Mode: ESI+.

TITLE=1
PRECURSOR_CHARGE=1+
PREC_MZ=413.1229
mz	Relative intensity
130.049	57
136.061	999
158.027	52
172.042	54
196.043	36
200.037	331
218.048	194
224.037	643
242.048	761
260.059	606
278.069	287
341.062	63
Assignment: C15H21N6O6S+; most likely C15H20N6O6S as [M+H]+. No structure assigned. Likely class: 5'-deoxyribonucleosides. Eluted at 105 s.
Peaks:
130.049 C5H8NO3+
136.061 C5H6N5+
158.027 C6H8NO2S+
172.042 C7H10NO2S+
200.037 C8H10NO3S+
218.048 C8H12NO4S+
224.037 C10H10NO3S+
242.048 C10H12NO4S+
Ranked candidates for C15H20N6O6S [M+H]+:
0.19 CC(=O)NC(CSCC1OC(n2cnc3c(N)ncnc32)C(O)C1O)C(=O)O (in silico)
0.81 other

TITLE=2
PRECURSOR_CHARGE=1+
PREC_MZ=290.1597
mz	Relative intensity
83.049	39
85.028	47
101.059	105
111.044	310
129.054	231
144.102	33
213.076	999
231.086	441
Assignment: Composition C13H24NO6+; not identified further. Likely class: Fatty Acyls. Eluted at 126 s.
Peaks:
85.028 C4H5O2+
101.059 C5H9O2+
111.044 C6H7O2+
129.054 C6H9O3+
213.076 C10H13O5+
231.086 C10H15O6+

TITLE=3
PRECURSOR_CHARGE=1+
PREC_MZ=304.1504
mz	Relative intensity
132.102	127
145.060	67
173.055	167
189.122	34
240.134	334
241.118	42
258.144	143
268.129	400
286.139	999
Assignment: C12H22N3O6+; most likely C12H21N3O6 as [M+H]+. No structure assigned. Eluted at 226 s.
Peaks:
132.102 C6H14NO2+
145.060 C5H9N2O3+
173.055 C6H9N2O4+
240.134 C11H18N3O3+
241.118 C11H17N2O4+
258.144 C11H20N3O4+
268.129 C12H18N3O4+
286.139 C12H20N3O5+

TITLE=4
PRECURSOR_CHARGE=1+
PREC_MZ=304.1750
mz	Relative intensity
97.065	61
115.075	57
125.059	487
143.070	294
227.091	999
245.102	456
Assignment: Composition C14H26NO6+; not identified further. Eluted at 229 s.
Peaks:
97.065 C6H9O+
115.075 C6H11O2+
125.059 C7H9O2+
143.070 C7H11O3+
227.091 C11H15O5+
245.102 C11H17O6+

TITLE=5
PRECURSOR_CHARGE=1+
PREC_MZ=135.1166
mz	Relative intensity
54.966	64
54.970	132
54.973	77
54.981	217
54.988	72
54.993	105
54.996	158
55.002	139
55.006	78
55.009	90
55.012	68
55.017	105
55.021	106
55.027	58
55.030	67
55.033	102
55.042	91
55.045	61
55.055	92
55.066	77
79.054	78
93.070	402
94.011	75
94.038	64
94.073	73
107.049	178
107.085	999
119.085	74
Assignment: Composition C10H15+; not identified further. Eluted at 280 s.
Peaks:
55.055 C4H7+
79.054 C6H7+
93.070 C7H9+
107.085 C8H11+
119.085 C9H11+
Ranked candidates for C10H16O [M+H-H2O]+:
0.25 Carveol, C=C(C)C1CC=C(C)C(O)C1
0.75 other

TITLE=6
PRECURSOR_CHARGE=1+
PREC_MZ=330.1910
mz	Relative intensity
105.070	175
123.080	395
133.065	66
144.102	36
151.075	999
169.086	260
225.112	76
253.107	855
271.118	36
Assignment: Composition C16H28NO6+; not identified further. Eluted at 293 s.
Peaks:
105.070 C8H9+
123.080 C8H11O+
133.065 C9H9O+
151.075 C9H11O2+
169.086 C9H13O3+
225.112 C12H17O4+
253.107 C13H17O5+

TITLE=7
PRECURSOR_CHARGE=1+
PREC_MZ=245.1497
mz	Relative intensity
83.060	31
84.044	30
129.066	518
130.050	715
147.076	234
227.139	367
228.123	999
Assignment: C11H21N2O4+; most likely C11H20N2O4 as [M+H]+. No structure assigned. Likely class: Carboxylic acids and derivatives. Eluted at 321 s.
Peaks:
129.066 C5H9N2O2+
130.050 C5H8NO3+
147.076 C5H11N2O3+
227.139 C11H19N2O3+
228.123 C11H18NO4+
Ranked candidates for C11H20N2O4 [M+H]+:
0.08 isocaproylglutamine, CC(C)CCC(=O)NC(CCC(N)=O)C(=O)O
0.07 hexanoylglutamine, CCCCCC(=O)NC(CCC(N)=O)C(=O)O
0.85 other

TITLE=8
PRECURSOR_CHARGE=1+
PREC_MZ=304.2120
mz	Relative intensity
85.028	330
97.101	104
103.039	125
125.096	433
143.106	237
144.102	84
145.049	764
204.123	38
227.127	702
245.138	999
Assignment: Composition C15H30NO5+; not identified further. Eluted at 347 s.
Peaks:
85.028 C4H5O2+
97.101 C7H13+
103.039 C4H7O3+
125.096 C8H13O+
143.106 C8H15O2+
144.102 C7H14NO2+
145.049 C6H9O4+
227.127 C12H19O4+
245.138 C12H21O5+

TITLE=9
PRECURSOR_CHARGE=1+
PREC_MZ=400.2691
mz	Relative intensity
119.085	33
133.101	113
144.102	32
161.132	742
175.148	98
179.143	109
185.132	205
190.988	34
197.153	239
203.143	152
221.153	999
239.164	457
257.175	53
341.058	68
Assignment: Composition C21H38NO6+; not identified further. Likely class: Fatty Acyls. Eluted at 412 s.
Peaks:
133.101 C10H13+
161.132 C12H17+
175.148 C13H19+
179.143 C12H19O+
185.132 C14H17+
197.153 C12H21O2+
203.143 C14H19O+
221.153 C14H21O2+
239.164 C14H23O3+
257.175 C14H25O4+

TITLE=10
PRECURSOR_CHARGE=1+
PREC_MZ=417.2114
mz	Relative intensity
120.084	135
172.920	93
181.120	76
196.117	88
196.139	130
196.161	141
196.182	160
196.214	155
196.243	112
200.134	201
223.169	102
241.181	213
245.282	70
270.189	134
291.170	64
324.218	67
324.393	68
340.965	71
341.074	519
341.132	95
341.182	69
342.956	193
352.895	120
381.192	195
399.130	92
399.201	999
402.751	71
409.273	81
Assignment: Unassigned. Eluted at 456 s.

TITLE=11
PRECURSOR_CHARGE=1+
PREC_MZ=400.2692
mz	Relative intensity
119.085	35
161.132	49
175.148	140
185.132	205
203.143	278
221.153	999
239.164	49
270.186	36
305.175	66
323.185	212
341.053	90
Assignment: Composition C21H38NO6+; not identified further. Likely class: Fatty Acyls. Eluted at 461 s.
Peaks:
161.132 C12H17+
175.148 C13H19+
185.132 C14H17+
203.143 C14H19O+
221.153 C14H21O2+
239.164 C14H23O3+
305.175 C18H25O4+
323.185 C18H27O5+

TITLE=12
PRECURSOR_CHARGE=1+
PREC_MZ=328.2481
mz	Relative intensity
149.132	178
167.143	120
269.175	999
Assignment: Composition C18H34NO4+; not identified further. Likely class: Fatty Acyls. Eluted at 513 s.
Peaks:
149.132 C11H17+
167.143 C11H19O+
269.175 C15H25O4+

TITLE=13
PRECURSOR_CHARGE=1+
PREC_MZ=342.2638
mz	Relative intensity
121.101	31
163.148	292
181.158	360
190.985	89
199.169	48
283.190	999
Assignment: Composition C19H36NO4+; not identified further. Eluted at 542 s.
Peaks:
163.148 C12H19+
181.158 C12H21O+
199.169 C12H23O2+
283.190 C16H27O4+

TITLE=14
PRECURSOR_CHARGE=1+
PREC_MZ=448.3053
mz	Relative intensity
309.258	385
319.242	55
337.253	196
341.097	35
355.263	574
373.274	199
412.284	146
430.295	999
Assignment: Composition C26H42NO5+; not identified further. Likely class: Steroids and steroid derivatives. Eluted at 545 s.
Peaks:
309.258 C23H33+
337.253 C24H33O+
355.263 C24H35O2+
373.274 C24H37O3+
412.284 C26H38NO3+
430.295 C26H40NO4+

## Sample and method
Organism: Homo sapiens
Instrument: LTQ Orbitrap
Method: positive ionization, DDA, LTQ Orbitrap
Material: urine
Treatment: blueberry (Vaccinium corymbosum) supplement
Time: 48 h
Dataset: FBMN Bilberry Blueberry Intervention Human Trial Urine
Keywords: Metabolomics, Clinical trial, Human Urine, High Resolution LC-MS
